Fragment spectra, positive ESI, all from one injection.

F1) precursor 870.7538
870.750/1.00 = C55H100NO6+ precursor
867.962/0.02
853.725/0.39 = C55H97O6+ loss of NH3
835.717/0.06 = C55H95O5+ loss of H2O + NH3
601.516/0.06 = C39H69O4+
599.501/0.59 = C39H67O4+
597.486/0.15 = C39H65O4+
575.502/0.34 = C37H67O4+
573.486/0.65 = C37H65O4+
571.471/0.26 = C37H63O4+
547.472/0.03 = C35H63O4+
337.273/0.02
263.237/0.02
261.221/0.03 = C18H29O+
Assignment: triacylglycerol; TG 52:5; C55H96O6; [M+NH4]+. Retention 10.0 min.

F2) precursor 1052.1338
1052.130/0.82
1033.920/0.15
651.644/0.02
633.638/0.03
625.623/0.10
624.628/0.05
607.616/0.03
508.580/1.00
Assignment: Unknown. Retention 10.0 min.

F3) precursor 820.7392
820.737/0.57 = C51H98NO6+ precursor
818.113/0.04
803.712/0.13 = C51H95O6+ loss of NH3
603.534/0.06 = C39H71O4+
577.518/0.17 = C37H69O4+
575.502/0.54 = C37H67O4+
549.486/1.00 = C35H65O4+
547.470/0.76 = C35H63O4+
523.472/0.16 = C33H63O4+
521.455/0.50 = C33H61O4+
313.274/0.02
311.259/0.02
239.238/0.03
237.222/0.05 = C16H29O+
Assignment: [M+NH4]+ of TG 48:2, C51H94O6 (rule-based lipid annotation). Sum composition; the individual chains are not resolved. Retention 10.1 min.

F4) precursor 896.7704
896.767/1.00 = C57H102NO6+ precursor
879.741/0.23 = C57H99O6+ loss of NH3
861.735/0.02 = C57H97O5+ loss of H2O + NH3
651.536/0.01
625.518/0.09 = C41H69O4+
623.499/0.04
601.517/0.18 = C39H69O4+
599.502/0.28 = C39H67O4+
597.488/0.19 = C39H65O4+
575.504/0.10 = C37H67O4+
573.486/0.04 = C37H65O4+
549.488/0.03 = C35H65O4+
547.472/0.03 = C35H63O4+
261.223/0.01
Assignment: [M+NH4]+ of TG 54:6, C57H98O6 (rule-based lipid annotation). Only the total of carbons and double bonds is known. Retention 10.1 min.

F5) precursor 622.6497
622.650/1.00 = C41H84NO2+ precursor
604.640/0.17 = C41H82NO+ loss of H2O
576.644/0.31 = C40H82N+ loss of CH2O2
338.376/0.04
284.334/0.01
282.316/0.03 = C19H40N+
Assignment: C41H84NO2+; most likely C41H83NO2 as [M+H]+. No structure assigned. (p = 0.89). Retention 10.1 min.

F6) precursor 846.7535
846.753/0.67 = C53H100NO6+ precursor
844.050/0.05
829.727/0.30 = C53H97O6+ loss of NH3
811.717/0.04 = C53H95O5+ loss of H2O + NH3
603.534/0.12 = C39H71O4+
601.518/0.30 = C39H69O4+
575.501/1.00 = C37H67O4+
573.486/0.54 = C37H65O4+
549.486/0.51 = C35H65O4+
547.470/0.70 = C35H63O4+
311.258/0.04
265.253/0.03
263.237/0.04 = C18H31O+
237.221/0.05 = C16H29O+
Assignment: [M+NH4]+ of TG 50:3, C53H96O6 (rule-based lipid annotation). Sum composition; the individual chains are not resolved. Retention 10.1 min.

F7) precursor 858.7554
858.747/1.00 = C54H100NO6+ precursor
851.713/0.04
841.729/0.04 = C54H97O6+ loss of NH3
840.818/0.02
601.513/0.04
587.501/0.06 = C38H67O4+
585.490/0.05 = C38H65O4+
573.486/0.08 = C37H65O4+
563.502/0.05 = C36H67O4+
561.487/0.10 = C36H65O4+
559.465/0.04
468.513/0.10 = C31H66NO+
422.431/0.03
184.073/0.04 = C9H12O4+•
Assignment: Level 4: C54H100NO6+. Retention 10.1 min.

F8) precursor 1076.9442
1076.940/0.48 = C66H126NO9+ precursor
1058.928/1.00 = C66H124NO8+ loss of H2O
650.643/0.03
632.633/0.18 = C42H82NO2+
630.618/0.02
614.622/0.08 = C42H80NO+
264.268/0.07 = C18H34N+
Assignment: Lipid HexCer 60:3;O3 (C66H125NO9, [M+H]+); chains and positions are not fixed. (p = 0.94). Retention 10.1 min.

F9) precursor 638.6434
638.646/1.00 = C41H84NO3+ precursor
620.635/0.44 = C41H82NO2+ loss of H2O
578.588/0.04 = C38H76NO2+ loss of C3H8O
550.591/0.05 = C37H76NO+ loss of C4H8O2
323.332/0.27 = C22H43O+
282.314/0.10
281.284/0.14 = C19H37O+
263.273/0.07 = C19H35+
207.210/0.01
137.131/0.01
123.118/0.01
109.100/0.01
97.102/0.01
95.087/0.01
Assignment: C41H84NO3+; most likely C41H83NO3 as [M+H]+. No structure assigned. (p = 0.97). Retention 10.1 min.

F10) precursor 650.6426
633.634/0.03
632.631/1.00 = C42H82NO2+ loss of H2O
614.622/0.09 = C42H80NO+ loss of 2 H2O
604.673/0.08
602.618/0.03
370.366/0.05 = C23H48NO2+
352.356/0.02
300.330/0.03
286.302/0.02
285.296/0.07
284.294/0.06 = C18H38NO+
282.281/0.05 = C18H36NO+
264.267/0.33 = C18H34N+
252.265/0.02
Assignment: Cer 18:1;O2/24:0, C42H83NO3, [M+H]+; ceramide by its class-specific fragments. Double-bond positions are not determined. Retention 10.2 min.

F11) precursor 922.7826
922.785/1.00 = C59H104NO6+ precursor
905.759/0.13 = C59H101O6+ loss of NH3
651.537/0.02 = C43H71O4+
649.517/0.03 = C43H69O4+
625.518/0.11 = C41H69O4+
623.502/0.11 = C41H67O4+
603.536/0.01 = C39H71O4+
601.520/0.33 = C39H69O4+
599.500/0.02
575.504/0.06 = C37H67O4+
339.290/0.02 = C21H39O3+
337.274/0.02 = C21H37O3+
287.235/0.02 = C20H31O+
269.227/0.01 = C20H29+
Assignment: [M+NH4]+ of TG 56:7, C59H100O6 (rule-based lipid annotation). Only the total of carbons and double bonds is known. Retention 10.2 min.

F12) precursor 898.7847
898.784/1.00 = C57H104NO6+ precursor
895.909/0.04
881.758/0.65 = C57H101O6+ loss of NH3
863.748/0.09 = C57H99O5+ loss of H2O + NH3
627.535/0.09 = C41H71O4+
625.518/0.07 = C41H69O4+
603.533/0.29 = C39H71O4+
601.517/0.78 = C39H69O4+
599.502/0.75 = C39H67O4+
575.503/0.11 = C37H67O4+
339.290/0.04 = C21H39O3+
337.274/0.03
263.238/0.05 = C18H31O+
261.222/0.03 = C18H29O+
Assignment: [M+NH4]+ of TG 54:5, C57H100O6 (rule-based lipid annotation). Retention 10.2 min.

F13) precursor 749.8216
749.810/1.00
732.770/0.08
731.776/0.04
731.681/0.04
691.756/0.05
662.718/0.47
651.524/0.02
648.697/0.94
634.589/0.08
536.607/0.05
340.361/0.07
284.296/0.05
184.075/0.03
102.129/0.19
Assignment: Unknown. Retention 10.3 min.

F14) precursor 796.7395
796.737/0.57 = C49H98NO6+ precursor
551.502/0.69 = C35H67O4+
523.470/1.00 = C33H63O4+
239.236/0.03
Assignment: Level 3: TG 46:0 | C49H94O6 | [M+NH4]+. Only the total of carbons and double bonds is known. Retention 10.3 min.

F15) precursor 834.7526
834.754/1.00 = C52H100NO6+ precursor
589.518/0.04 = C38H69O4+
577.519/0.06 = C37H69O4+
575.502/0.16 = C37H67O4+
563.503/0.21 = C36H67O4+
561.487/0.25 = C36H65O4+
551.502/0.02 = C35H67O4+
549.487/0.13 = C35H65O4+
547.468/0.03
537.489/0.10 = C34H65O4+
535.470/0.10 = C34H63O4+
533.461/0.01
523.475/0.01
521.449/0.01
Assignment: [M+NH4]+ of TG 49:2, C52H96O6 (rule-based lipid annotation). Retention 10.3 min.

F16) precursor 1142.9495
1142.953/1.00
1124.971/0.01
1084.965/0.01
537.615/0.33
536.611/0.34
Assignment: No annotation. Retention 10.3 min.

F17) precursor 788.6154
788.617/1.00 = C44H87NO8P+ precursor
603.533/0.11 = C39H71O4+
537.616/0.01
536.626/0.01
536.604/0.02
510.578/0.02
509.582/0.01
184.073/0.18 = C5H15NO4P+
Assignment: PC 36:1, C44H86NO8P, [M+H]+; phosphatidylcholine by its class-specific fragments. Retention 10.3 min.

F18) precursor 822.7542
822.753/0.51 = C51H100NO6+ precursor
820.124/0.03
805.727/0.05 = C51H97O6+ loss of NH3
577.518/0.52 = C37H69O4+
551.502/0.68 = C35H67O4+
549.487/1.00 = C35H65O4+
547.737/0.02
523.472/0.45 = C33H63O4+
521.458/0.04
313.275/0.03
239.237/0.05 = C16H31O+
237.222/0.03
Assignment: triacylglycerol; TG 48:1; C51H96O6; [M+NH4]+. Only the total of carbons and double bonds is known. Retention 10.3 min.

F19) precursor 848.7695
848.768/0.63 = C53H102NO6+ precursor
846.060/0.06
831.743/0.19 = C53H99O6+ loss of NH3
603.532/0.39 = C39H71O4+
577.516/0.89
575.501/1.00 = C37H67O4+
551.504/0.30 = C35H67O4+
549.485/1.00 = C35H65O4+
547.472/0.06 = C35H63O4+
339.290/0.03
313.274/0.04
265.252/0.06 = C18H33O+
239.237/0.04 = C16H31O+
237.222/0.04 = C16H29O+
Assignment: triacylglycerol; TG 50:2; C53H98O6; [M+NH4]+. Only the total of carbons and double bonds is known. Retention 10.3 min.

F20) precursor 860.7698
860.770/1.00 = C54H102NO6+ precursor
853.721/0.03
843.738/0.03
675.624/0.06
603.534/0.04 = C39H71O4+
601.518/0.05 = C39H69O4+
589.518/0.12 = C38H69O4+
587.503/0.10 = C38H67O4+
577.515/0.03
575.503/0.18 = C37H67O4+
573.483/0.03
563.504/0.12 = C36H67O4+
561.486/0.14 = C36H65O4+
536.611/0.03 = C37H78N+
Assignment: triacylglycerol; TG 51:3; C54H98O6; [M+NH4]+. Retention 10.3 min.

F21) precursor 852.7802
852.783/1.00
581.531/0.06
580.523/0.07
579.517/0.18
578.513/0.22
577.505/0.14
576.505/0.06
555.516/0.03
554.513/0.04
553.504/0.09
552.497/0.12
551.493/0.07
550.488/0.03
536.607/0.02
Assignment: Not annotated. Retention 10.4 min.

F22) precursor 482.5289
482.528/0.41 = C32H68NO+ precursor
358.396/0.03
357.393/0.03
356.389/0.29 = C23H50NO+
328.358/1.00 = C21H46NO+
310.348/0.04
Assignment: Ion formula C32H68NO+; adduct and structure open. (p = 0.99). Retention 10.4 min.

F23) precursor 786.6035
786.597/1.00 = C44H85NO8P+ precursor
784.291/0.01
768.795/0.01
768.760/0.02
768.641/0.02
728.565/0.01 = C41H79NO7P+ loss of C3H6O
728.516/0.01
606.615/0.05
601.630/0.01 = C42H81O+
601.516/0.02 = C39H69O4+
536.620/0.01
508.586/0.07 = C35H74N+
395.352/0.03 = C25H47O3+
184.073/0.13 = C5H15NO4P+
Assignment: Level 3: PC 36:2 | C44H84NO8P | [M+H]+. Only the total of carbons and double bonds is known. Retention 10.5 min.

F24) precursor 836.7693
836.765/1.00 = C52H102NO6+ precursor
777.596/0.01
653.618/0.01
651.530/0.01
591.535/0.03 = C38H71O4+
577.516/0.17
565.520/0.08 = C36H69O4+
563.501/0.45 = C36H67O4+
551.499/0.13
549.491/0.08 = C35H65O4+
537.483/0.16
535.474/0.01
523.469/0.01
Assignment: Lipid: TG 49:1 (C52H98O6, [M+NH4]+). Sum composition; the individual chains are not resolved. Retention 10.5 min.

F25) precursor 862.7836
862.786/1.00 = C54H104NO6+ precursor
855.743/0.02
827.738/0.01
617.557/0.01
603.536/0.05 = C39H71O4+
591.534/0.07 = C38H71O4+
589.519/0.24 = C38H69O4+
577.518/0.14 = C37H69O4+
575.503/0.10 = C37H67O4+
565.519/0.06 = C36H69O4+
563.504/0.26 = C36H67O4+
561.489/0.02 = C36H65O4+
549.487/0.05 = C35H65O4+
536.610/0.01
Assignment: Level 3: TG 51:2 | C54H100O6 | [M+NH4]+. Sum composition; the individual chains are not resolved. Retention 10.5 min.

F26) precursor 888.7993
888.802/1.00 = C56H106NO6+ precursor
871.777/0.03 = C56H103O6+ loss of NH3
853.774/0.01
629.549/0.01
617.549/0.06 = C40H73O4+
615.533/0.08 = C40H71O4+
603.534/0.13 = C39H71O4+
601.518/0.10 = C39H69O4+
591.535/0.14 = C38H71O4+
589.520/0.30 = C38H69O4+
587.503/0.02 = C38H67O4+
577.525/0.02
575.502/0.10 = C37H67O4+
573.490/0.01
Assignment: triacylglycerol; TG 53:3; C56H102O6; [M+NH4]+. Only the total of carbons and double bonds is known. Retention 10.5 min.

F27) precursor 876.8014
876.799/0.65 = C55H106NO6+ precursor
874.002/0.06
859.775/0.20 = C55H103O6+ loss of NH3
605.544/0.26
603.532/0.83 = C39H71O4+
579.524/0.09
579.096/0.08
578.905/0.04
578.527/0.04
577.517/1.00 = C37H69O4+
575.503/0.26 = C37H67O4+
549.488/0.06 = C35H65O4+
339.290/0.04
265.253/0.08 = C18H33O+
Assignment: triacylglycerol; TG 52:2; C55H102O6; [M+NH4]+. Sum composition; the individual chains are not resolved. Retention 10.6 min.

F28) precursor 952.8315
952.831/1.00 = C61H110NO6+ precursor
935.800/0.12
679.563/0.02 = C45H75O4+
655.566/0.02 = C43H75O4+
653.547/0.12 = C43H73O4+
651.530/0.04
631.563/0.06 = C41H75O4+
629.548/0.01 = C41H73O4+
625.515/0.02
605.549/0.03 = C39H73O4+
603.531/0.08
577.519/0.03 = C37H69O4+
562.626/0.05 = C39H80N+
339.291/0.01 = C21H39O3+
Assignment: Ion formula C61H110NO6+; adduct and structure open. Class: Glycerolipids. (p = 1.00). Retention 10.6 min.

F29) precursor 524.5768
524.577/1.00 = C35H74NO+ precursor
507.527/0.01
436.487/0.03 = C30H62N+ loss of C5H12O
394.439/0.01 = C27H56N+
370.401/0.01
354.408/0.01 = C24H52N+
352.395/0.02 = C24H50N+
338.379/0.01 = C23H48N+
328.360/0.02 = C21H46NO+
312.364/0.02 = C21H46N+
300.327/0.19 = C19H42NO+
286.309/0.07 = C18H40NO+
282.316/0.22 = C19H40N+
202.218/0.01 = C12H28NO+
Assignment: Ion formula C35H74NO+; adduct and structure open. (p = 0.99). Retention 10.6 min.
Possible structures for C35H74NO [M]+ (probability): 6% dihexadecyl-(2-hydroxyethyl)-methylazanium, CCCCCCCCCCCCCCCC[N+](C)(CCO)CCCCCCCCCCCCCCCC; 4% CCCCCCCCCCCCCCCCC[N+](C)(O)CCCCCCCCCCCCCCCCC (in silico); 90% none of these

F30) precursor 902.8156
902.817/0.72 = C57H108NO6+ precursor
899.935/0.04
885.792/0.23 = C57H105O6+ loss of NH3
867.783/0.03
631.566/0.06 = C41H75O4+
629.551/0.15 = C41H73O4+
605.546/0.33
605.147/0.04
603.533/1.00 = C39H71O4+
601.519/0.34 = C39H69O4+
577.519/0.07 = C37H69O4+
575.504/0.12 = C37H67O4+
339.290/0.05 = C21H39O3+
265.253/0.06 = C18H33O+
Assignment: triacylglycerol; TG 54:3; C57H104O6; [M+NH4]+. Only the total of carbons and double bonds is known. Retention 10.6 min.

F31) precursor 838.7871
838.782/1.00 = C52H104NO6+ precursor
593.542/0.02
579.532/0.23 = C37H71O4+
565.518/0.41 = C36H69O4+
551.503/0.48 = C35H67O4+
537.485/0.07 = C34H65O4+
523.467/0.02
Assignment: triacylglycerol; TG 49:0; C52H100O6; [M+NH4]+. Only the total of carbons and double bonds is known. Retention 10.7 min.

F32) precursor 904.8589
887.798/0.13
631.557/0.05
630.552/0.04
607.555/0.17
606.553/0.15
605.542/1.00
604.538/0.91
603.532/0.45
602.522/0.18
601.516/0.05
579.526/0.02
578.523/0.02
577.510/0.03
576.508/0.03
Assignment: Unknown. Retention 10.7 min.

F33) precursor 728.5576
728.558/1.00 = C41H79NO7P+ precursor
710.549/0.02
587.538/0.02
390.277/0.35 = C20H41NO4P+
339.289/0.65 = C21H39O3+
337.273/0.02
292.298/0.02
Assignment: C41H79NO7P+; most likely C41H78NO7P as [M+H]+. No structure assigned. Class: Glycerophospholipids. (p = 1.00). Retention 10.7 min.

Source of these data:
Sample origin: Mus musculus
Sample metadata: strain: C57BL/6; material: dorsal root ganglia; treatment: high-fat diet plus streptozotocin, diet reversed to control; time: 24 weeks of age
Dataset: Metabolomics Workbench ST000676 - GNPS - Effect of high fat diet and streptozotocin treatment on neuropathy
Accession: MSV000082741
